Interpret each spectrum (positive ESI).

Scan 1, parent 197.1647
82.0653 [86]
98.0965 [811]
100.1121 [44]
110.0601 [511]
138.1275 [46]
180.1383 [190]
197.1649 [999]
Ion formula C11H21N2O+; adduct and structure open. It comes off at 3.0 min.
Peak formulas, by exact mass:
- m/z 82.0653 C5H8N+
- m/z 98.0965 C6H12N+ (C5H9NO lost)
- m/z 100.1121 C6H14N+ (C5H7NO lost)
- m/z 110.0601 C6H8NO+ (C5H13N lost)
- m/z 138.1275 C9H16N+ (C2H5NO lost)
- m/z 180.1383 C11H18NO+ (NH3 lost)
- m/z 197.1649 C11H21N2O+ (precursor)

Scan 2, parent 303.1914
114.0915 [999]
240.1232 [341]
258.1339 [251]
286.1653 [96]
Ion formula C14H27N2O5+; adduct and structure open. It comes off at 3.4 min.
Peak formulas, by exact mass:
- m/z 114.0915 C6H12NO+
- m/z 240.1232 C12H18NO4+ (C2H9NO lost)
- m/z 258.1339 C12H20NO5+ (C2H7N lost)
- m/z 286.1653 C14H24NO5+ (NH3 lost)

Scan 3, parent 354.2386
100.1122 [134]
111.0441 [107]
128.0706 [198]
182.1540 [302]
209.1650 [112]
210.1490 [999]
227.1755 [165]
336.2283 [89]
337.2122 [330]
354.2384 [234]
Ion formula C18H32N3O4+; adduct and structure open. It comes off at 3.4 min.
Peak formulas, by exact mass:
- m/z 100.1122 C6H14N+
- m/z 111.0441 C6H7O2+
- m/z 128.0706 C6H10NO2+
- m/z 182.1540 C11H20NO+
- m/z 209.1650 C12H21N2O+
- m/z 210.1490 C12H20NO2+
- m/z 227.1755 C12H23N2O2+
- m/z 336.2283 C18H30N3O3+ (H2O lost)
- m/z 337.2122 C18H29N2O4+ (NH3 lost)
- m/z 354.2384 C18H32N3O4+ (precursor)

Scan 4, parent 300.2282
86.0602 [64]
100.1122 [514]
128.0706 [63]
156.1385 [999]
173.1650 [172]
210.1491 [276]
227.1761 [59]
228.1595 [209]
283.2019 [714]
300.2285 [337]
Ion C15H30N3O3+, likely [M+H]+ of C15H29N3O3; structure open. It comes off at 3.8 min.
Peak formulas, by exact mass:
- m/z 86.0602 C4H8NO+
- m/z 100.1122 C6H14N+
- m/z 128.0706 C6H10NO2+
- m/z 156.1385 C9H18NO+
- m/z 173.1650 C9H21N2O+
- m/z 210.1491 C12H20NO2+ (C3H10N2O lost)
- m/z 227.1761 C12H23N2O2+ (C3H7NO lost)
- m/z 228.1595 C12H22NO3+ (C3H8N2 lost)
- m/z 283.2019 C15H27N2O3+ (NH3 lost)
- m/z 300.2285 C15H30N3O3+ (precursor)

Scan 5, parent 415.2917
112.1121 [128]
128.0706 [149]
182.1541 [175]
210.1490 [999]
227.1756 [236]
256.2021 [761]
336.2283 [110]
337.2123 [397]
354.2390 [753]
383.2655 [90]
Ion formula C20H39N4O5+; adduct and structure open. It comes off at 3.9 min.
Peak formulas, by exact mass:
- m/z 112.1121 C7H14N+
- m/z 128.0706 C6H10NO2+
- m/z 182.1541 C11H20NO+
- m/z 210.1490 C12H20NO2+
- m/z 227.1756 C12H23N2O2+
- m/z 256.2021 C13H26N3O2+
- m/z 336.2283 C18H30N3O3+ (C2H9NO2 lost)
- m/z 337.2123 C18H29N2O4+ (C2H10N2O lost)
- m/z 354.2390 C18H32N3O4+ (C2H7NO lost)
- m/z 383.2655 C19H35N4O4+ (CH4O lost)

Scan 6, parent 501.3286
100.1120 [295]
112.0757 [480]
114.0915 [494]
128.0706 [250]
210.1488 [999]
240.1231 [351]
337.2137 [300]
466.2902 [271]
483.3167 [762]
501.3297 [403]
Ion C24H45N4O7+, likely [M+H]+ of C24H44N4O7; structure open. It comes off at 3.9 min.
Peak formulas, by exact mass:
- m/z 100.1120 C6H14N+
- m/z 112.0757 C6H10NO+
- m/z 114.0915 C6H12NO+
- m/z 128.0706 C6H10NO2+
- m/z 210.1488 C12H20NO2+
- m/z 240.1231 C12H18NO4+
- m/z 466.2902 C24H40N3O6+ (H2O + NH3 lost)
- m/z 483.3167 C24H43N4O6+ (H2O lost)
- m/z 501.3297 C24H45N4O7+ (precursor)

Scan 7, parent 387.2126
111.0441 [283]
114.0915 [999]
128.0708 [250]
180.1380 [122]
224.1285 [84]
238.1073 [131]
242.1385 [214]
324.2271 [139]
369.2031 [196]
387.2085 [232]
Tentative composition C18H31N2O7+. It comes off at 3.9 min.
Peak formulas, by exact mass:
- m/z 111.0441 C6H7O2+
- m/z 114.0915 C6H12NO+
- m/z 128.0708 C6H10NO2+
- m/z 180.1380 C11H18NO+
- m/z 224.1285 C12H18NO3+
- m/z 238.1073 C12H16NO4+
- m/z 242.1385 C12H20NO4+
- m/z 369.2031 C18H29N2O6+ (H2O lost)
- m/z 387.2085 C18H31N2O7+ (precursor)

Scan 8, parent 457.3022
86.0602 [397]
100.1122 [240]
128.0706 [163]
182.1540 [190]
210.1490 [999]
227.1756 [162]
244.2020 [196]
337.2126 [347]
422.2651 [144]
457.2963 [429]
Ion C22H41N4O6+, likely [M+H]+ of C22H40N4O6; structure open. Class: Carboxylic acids and derivatives. It comes off at 3.9 min.
Peak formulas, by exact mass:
- m/z 86.0602 C4H8NO+
- m/z 100.1122 C6H14N+
- m/z 128.0706 C6H10NO2+
- m/z 182.1540 C11H20NO+
- m/z 210.1490 C12H20NO2+
- m/z 227.1756 C12H23N2O2+
- m/z 244.2020 C12H26N3O2+
- m/z 337.2126 C18H29N2O4+
- m/z 422.2651 C22H36N3O5+ (H2O + NH3 lost)
Chance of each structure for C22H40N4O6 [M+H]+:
- NC(=O)CCCCC(=O)NCCCCCCNC(=O)CCCCC(=O)NCCCC(=O)O (in silico), p=0.16
- other, p=0.84

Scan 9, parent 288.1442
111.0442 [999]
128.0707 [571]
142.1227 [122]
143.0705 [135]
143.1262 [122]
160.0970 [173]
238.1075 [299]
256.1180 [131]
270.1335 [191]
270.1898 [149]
Ion formula C13H22NO6+; adduct and structure open. It comes off at 4.0 min.
Peak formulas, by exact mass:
- m/z 111.0442 C6H7O2+
- m/z 128.0707 C6H10NO2+
- m/z 142.1227 C8H16NO+
- m/z 143.0705 C7H11O3+
- m/z 160.0970 C7H14NO3+
- m/z 238.1075 C12H16NO4+ (CH6O2 lost)
- m/z 256.1180 C12H18NO5+ (CH4O lost)
- m/z 270.1335 C13H20NO5+ (H2O lost)

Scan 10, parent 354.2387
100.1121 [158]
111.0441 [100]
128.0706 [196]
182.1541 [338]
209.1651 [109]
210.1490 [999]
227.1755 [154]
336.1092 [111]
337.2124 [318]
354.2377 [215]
Ion formula C18H32N3O4+; adduct and structure open. It comes off at 4.0 min.
Peak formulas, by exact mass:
- m/z 100.1121 C6H14N+
- m/z 111.0441 C6H7O2+
- m/z 128.0706 C6H10NO2+
- m/z 182.1541 C11H20NO+
- m/z 209.1651 C12H21N2O+
- m/z 210.1490 C12H20NO2+
- m/z 227.1755 C12H23N2O2+
- m/z 337.2124 C18H29N2O4+ (NH3 lost)
- m/z 354.2377 C18H32N3O4+ (precursor)

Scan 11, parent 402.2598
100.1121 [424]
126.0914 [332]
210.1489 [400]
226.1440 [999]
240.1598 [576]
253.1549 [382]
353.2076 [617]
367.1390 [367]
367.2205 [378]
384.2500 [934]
Ion C19H36N3O6+, likely [M+H]+ of C19H35N3O6; structure open. It comes off at 4.1 min.
Peak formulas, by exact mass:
- m/z 100.1121 C6H14N+
- m/z 126.0914 C7H12NO+
- m/z 210.1489 C12H20NO2+
- m/z 226.1440 C12H20NO3+
- m/z 240.1598 C13H22NO3+
- m/z 253.1549 C13H21N2O3+
- m/z 353.2076 C18H29N2O5+ (CH7NO lost)
- m/z 384.2500 C19H34N3O5+ (H2O lost)

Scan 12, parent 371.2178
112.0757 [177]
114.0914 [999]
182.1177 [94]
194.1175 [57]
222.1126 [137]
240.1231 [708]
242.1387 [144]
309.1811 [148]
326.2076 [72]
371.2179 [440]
Ion C18H31N2O6+, likely [M+H]+ of C18H30N2O6; structure open. It comes off at 4.1 min.
Peak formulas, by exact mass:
- m/z 112.0757 C6H10NO+
- m/z 114.0914 C6H12NO+
- m/z 182.1177 C10H16NO2+
- m/z 194.1175 C11H16NO2+
- m/z 222.1126 C12H16NO3+
- m/z 240.1231 C12H18NO4+
- m/z 242.1387 C12H20NO4+
- m/z 309.1811 C16H25N2O4+ (C2H6O2 lost)
- m/z 371.2179 C18H31N2O6+ (precursor)

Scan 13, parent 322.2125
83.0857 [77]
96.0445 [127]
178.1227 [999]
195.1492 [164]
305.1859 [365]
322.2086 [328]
Tentative composition C17H28N3O3+. It comes off at 4.2 min.
Peak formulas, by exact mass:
- m/z 83.0857 C6H11+
- m/z 96.0445 C5H6NO+
- m/z 178.1227 C11H16NO+
- m/z 195.1492 C11H19N2O+
- m/z 305.1859 C17H25N2O3+ (NH3 lost)

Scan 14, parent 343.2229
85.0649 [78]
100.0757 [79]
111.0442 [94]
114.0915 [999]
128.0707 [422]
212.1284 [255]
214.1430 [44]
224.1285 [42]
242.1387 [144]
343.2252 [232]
Ion C17H31N2O5+, likely [M+H]+ of C17H30N2O5; structure open. It comes off at 4.5 min.
Peak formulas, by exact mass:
- m/z 85.0649 C5H9O+
- m/z 100.0757 C5H10NO+
- m/z 111.0442 C6H7O2+
- m/z 114.0915 C6H12NO+
- m/z 128.0707 C6H10NO2+
- m/z 212.1284 C11H18NO3+
- m/z 214.1430 C11H20NO3+
- m/z 224.1285 C12H18NO3+
- m/z 242.1387 C12H20NO4+
- m/z 343.2252 C17H31N2O5+ (precursor)

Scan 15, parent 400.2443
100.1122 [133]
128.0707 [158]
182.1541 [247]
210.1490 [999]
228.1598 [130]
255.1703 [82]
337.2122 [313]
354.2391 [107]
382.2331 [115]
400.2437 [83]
Ion C19H34N3O6+, likely [M+H]+ of C19H33N3O6; structure open. It comes off at 4.6 min.
Peak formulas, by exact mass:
- m/z 100.1122 C6H14N+
- m/z 128.0707 C6H10NO2+
- m/z 182.1541 C11H20NO+
- m/z 210.1490 C12H20NO2+
- m/z 228.1598 C12H22NO3+
- m/z 255.1703 C13H23N2O3+
- m/z 337.2122 C18H29N2O4+ (CH5NO2 lost)
- m/z 354.2391 C18H32N3O4+ (CH2O2 lost)
- m/z 382.2331 C19H32N3O5+ (H2O lost)
- m/z 400.2437 C19H34N3O6+ (precursor)

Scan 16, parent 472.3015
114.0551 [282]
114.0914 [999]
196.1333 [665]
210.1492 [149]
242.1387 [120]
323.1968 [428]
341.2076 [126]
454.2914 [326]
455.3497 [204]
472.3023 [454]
Ion C23H42N3O7+, likely [M+H]+ of C23H41N3O7; structure open. It comes off at 4.8 min.
Peak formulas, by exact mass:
- m/z 114.0551 C5H8NO2+
- m/z 114.0914 C6H12NO+
- m/z 196.1333 C11H18NO2+
- m/z 210.1492 C12H20NO2+
- m/z 242.1387 C12H20NO4+
- m/z 323.1968 C17H27N2O4+
- m/z 341.2076 C17H29N2O5+
- m/z 454.2914 C23H40N3O6+ (H2O lost)
- m/z 472.3023 C23H42N3O7+ (precursor)

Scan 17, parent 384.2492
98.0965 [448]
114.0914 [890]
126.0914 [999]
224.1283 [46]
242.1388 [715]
Formula C19H33N3O5 ([M+H]+), rings plus double bonds: 5. No structure assigned. It comes off at 4.8 min.
Peak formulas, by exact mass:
- m/z 98.0965 C6H12N+
- m/z 114.0914 C6H12NO+
- m/z 126.0914 C7H12NO+
- m/z 224.1283 C12H18NO3+
- m/z 242.1388 C12H20NO4+

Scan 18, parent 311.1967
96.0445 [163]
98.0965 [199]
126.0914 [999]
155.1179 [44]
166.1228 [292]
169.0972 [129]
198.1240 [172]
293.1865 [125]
Ion formula C16H27N2O4+; adduct and structure open. It comes off at 5.0 min.
Peak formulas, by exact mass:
- m/z 96.0445 C5H6NO+
- m/z 98.0965 C6H12N+
- m/z 126.0914 C7H12NO+
- m/z 155.1179 C8H15N2O+
- m/z 166.1228 C10H16NO+
- m/z 169.0972 C8H13N2O2+
- m/z 293.1865 C16H25N2O3+ (H2O lost)

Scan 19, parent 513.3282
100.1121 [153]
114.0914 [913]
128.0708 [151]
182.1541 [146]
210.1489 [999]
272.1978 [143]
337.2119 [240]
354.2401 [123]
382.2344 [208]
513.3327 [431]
Ion C25H45N4O7+, likely [M+H]+ of C25H44N4O7; structure open. It comes off at 5.1 min.
Peak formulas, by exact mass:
- m/z 100.1121 C6H14N+
- m/z 114.0914 C6H12NO+
- m/z 128.0708 C6H10NO2+
- m/z 182.1541 C11H20NO+
- m/z 210.1489 C12H20NO2+
- m/z 272.1978 C13H26N3O3+
- m/z 337.2119 C18H29N2O4+
- m/z 382.2344 C19H32N3O5+
- m/z 513.3327 C25H45N4O7+ (precursor)

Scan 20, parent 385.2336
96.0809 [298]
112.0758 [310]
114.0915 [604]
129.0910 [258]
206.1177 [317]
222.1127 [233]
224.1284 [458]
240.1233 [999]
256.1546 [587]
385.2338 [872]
Ion C19H33N2O6+, likely [M+H]+ of C19H32N2O6; structure open. It comes off at 5.2 min.
Peak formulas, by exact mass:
- m/z 96.0809 C6H10N+
- m/z 112.0758 C6H10NO+
- m/z 114.0915 C6H12NO+
- m/z 129.0910 C7H13O2+
- m/z 206.1177 C12H16NO2+
- m/z 222.1127 C12H16NO3+
- m/z 224.1284 C12H18NO3+
- m/z 240.1233 C12H18NO4+
- m/z 256.1546 C13H22NO4+
- m/z 385.2338 C19H33N2O6+ (precursor)

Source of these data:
Source given for the study: environmental samples
Mass spectrometer: Q Exactive
Material: reef water dissolved organic matter
Setting: coral reef
Data set: Moorea2021 Diel PearlJam Recharge
Accession: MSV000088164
